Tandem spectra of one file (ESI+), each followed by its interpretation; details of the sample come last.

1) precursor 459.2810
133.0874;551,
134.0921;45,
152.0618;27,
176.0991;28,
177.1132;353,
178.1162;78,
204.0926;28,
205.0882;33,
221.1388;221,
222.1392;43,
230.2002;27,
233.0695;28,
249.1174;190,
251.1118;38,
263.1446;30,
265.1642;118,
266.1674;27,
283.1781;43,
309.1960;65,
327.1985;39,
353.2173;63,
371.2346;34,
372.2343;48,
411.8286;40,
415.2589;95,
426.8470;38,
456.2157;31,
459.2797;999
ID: Level 3: C20H42O11 | [M+H]+ | decaethylene glycol or isomer | OCCOCCOCCOCCOCCOCCOCCOCCOCCOCCO. Belongs to Organic oxygen compounds / Organooxygen compounds. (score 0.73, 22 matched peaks). tR 204 s.
Peaks: 133.0874: C6H13O3+ | 177.1132: C8H17O4+ | 221.1388: C10H21O5+ | 265.1642: C12H25O6+ | 283.1781: C12H27O7+ | 327.1985: C14H31O8+ | 353.2173: C16H33O8+ | 415.2589: C18H39O10+ (C2H4O lost) | 459.2797: C20H43O11+ precursor

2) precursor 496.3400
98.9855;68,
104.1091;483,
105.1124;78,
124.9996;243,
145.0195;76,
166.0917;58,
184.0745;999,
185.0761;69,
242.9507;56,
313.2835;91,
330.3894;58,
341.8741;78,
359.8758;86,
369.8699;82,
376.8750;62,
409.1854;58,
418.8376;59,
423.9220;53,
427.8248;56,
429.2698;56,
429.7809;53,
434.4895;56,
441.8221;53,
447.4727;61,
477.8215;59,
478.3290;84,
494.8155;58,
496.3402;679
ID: The ion is C24H51NO7P+. Class: Glycerophospholipids. tR 402 s.
Peaks: 98.9855: H4O4P+ | 124.9996: C2H6O4P+ | 478.3290: C24H49NO6P+ (H2O lost) | 496.3402: C24H51NO7P+ precursor

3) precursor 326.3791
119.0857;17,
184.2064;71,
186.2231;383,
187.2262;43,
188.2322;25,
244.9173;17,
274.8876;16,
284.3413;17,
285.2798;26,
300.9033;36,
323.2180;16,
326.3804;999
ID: [M]+ of C22H48N: Didecyl-dimethylammonium, CCCCCCCCCC[N+](C)(C)CCCCCCCCCC, or an isomer much like it. Class: Organonitrogen compounds. tR 504 s.
Chance of each structure for C22H48N [M]+: Didecyl-dimethylammonium, CCCCCCCCCC[N+](C)(C)CCCCCCCCCC (0.43) | not listed (0.57)
Peaks: 184.2064: C12H26N+ | 186.2231: C12H28N+ | 326.3804: C22H48N+ precursor

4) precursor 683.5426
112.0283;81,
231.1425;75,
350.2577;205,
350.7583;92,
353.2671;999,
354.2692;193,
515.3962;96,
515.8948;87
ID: The ion is C38H76NaO8+. tR 543 s.

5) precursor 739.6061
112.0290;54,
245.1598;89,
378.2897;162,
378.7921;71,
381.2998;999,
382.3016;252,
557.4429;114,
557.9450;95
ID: The ion is C42H84NaO8+. tR 600 s.

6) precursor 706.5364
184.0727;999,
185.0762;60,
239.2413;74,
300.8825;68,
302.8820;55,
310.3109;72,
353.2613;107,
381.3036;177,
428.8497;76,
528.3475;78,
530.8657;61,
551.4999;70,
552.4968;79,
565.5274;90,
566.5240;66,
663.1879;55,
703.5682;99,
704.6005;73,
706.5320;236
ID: phosphatidylcholine; PC 30:0; C38H76NO8P; [M+H]+. Only the total of carbons and double bonds is known. tR 616 s.
Peaks: 184.0727: C5H15NO4P+ | 310.3109: C20H40NO+ | 706.5320: C38H77NO8P+ precursor

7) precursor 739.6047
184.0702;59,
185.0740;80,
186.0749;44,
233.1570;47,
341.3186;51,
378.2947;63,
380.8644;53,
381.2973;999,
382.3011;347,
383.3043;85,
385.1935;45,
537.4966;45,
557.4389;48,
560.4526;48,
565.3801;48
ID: The ion is C42H84NaO8+. tR 631 s.

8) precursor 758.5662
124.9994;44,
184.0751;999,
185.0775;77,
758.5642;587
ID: Level 3: PC 34:2 | C42H80NO8P | [M+H]+. tR 652 s.
Peaks: 124.9994: C2H6O4P+ | 758.5642: C42H81NO8P+ precursor

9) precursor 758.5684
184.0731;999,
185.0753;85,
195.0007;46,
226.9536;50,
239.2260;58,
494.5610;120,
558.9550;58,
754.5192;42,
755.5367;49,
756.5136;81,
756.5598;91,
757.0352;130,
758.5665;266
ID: [M+H]+ of PC 34:2, C42H80NO8P (rule-based lipid annotation). tR 685 s.
Peaks: 184.0731: C5H15NO4P+ | 758.5665: C42H81NO8P+ precursor

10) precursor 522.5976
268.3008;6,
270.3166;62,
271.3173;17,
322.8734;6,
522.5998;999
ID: The ion is C36H76N+. Class: Organonitrogen compounds. tR 718 s.
Peaks: 268.3008: C18H38N+ | 270.3166: C18H40N+ | 522.5998: C36H76N+ precursor

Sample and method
Mass spectrometer: maXis
Clinical group: chronic periodontitis
Method: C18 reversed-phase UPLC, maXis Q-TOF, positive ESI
Time: month 3 (visit 3)
Data set: Periodontitis
